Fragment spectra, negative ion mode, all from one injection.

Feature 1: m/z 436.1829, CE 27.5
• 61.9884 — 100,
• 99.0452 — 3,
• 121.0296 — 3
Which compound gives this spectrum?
Precursor ion composition C18H30NO11-; no structure assigned.

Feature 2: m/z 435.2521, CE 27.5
• 78.9590 — 71 "O3P-",
• 96.9696 — 7 "H2O4P-",
• 152.9959 — 100 "C3H6O5P-",
• 171.0061 — 2 "C3H8O6P-",
• 281.2491 — 2 "C18H33O2-",
• 435.2527 — 16 "C21H40O7P- precursor"
Identity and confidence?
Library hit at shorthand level: LPA 18:1 | C21H41O7P | [M-H]-. The chain is known only by its carbons and double bonds.

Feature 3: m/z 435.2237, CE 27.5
• 55.0190 — 2,
• 57.0346 — 100 "C3H5O-",
• 59.0139 — 67 "C2H3O2-",
• 61.9884 — 2,
• 71.0139 — 19 "C3H3O2-",
• 73.0294 — 8 "C3H5O2-",
• 83.0139 — 6 "C4H3O2-",
• 85.0296 — 11 "C4H5O2-",
• 99.0088 — 3,
• 99.0451 — 54 "C5H7O2-",
• 101.0243 — 33 "C4H5O3-",
• 113.0246 — 9 "C5H5O3-",
• 125.0243 — 17 "C6H5O3-",
• 143.0348 — 2,
• 161.0456 — 4 "C6H9O5-",
• 291.1815 — 26 "C14H27O6-",
• 435.2244 — 4 "C20H35O10- precursor"
What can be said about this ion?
The ion is C20H35O10-. Likely class: Saccharolipids. Estimated probability 1.00.

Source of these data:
Species named by the depositors: Glycine max
Instrument: Q Exactive
Dataset: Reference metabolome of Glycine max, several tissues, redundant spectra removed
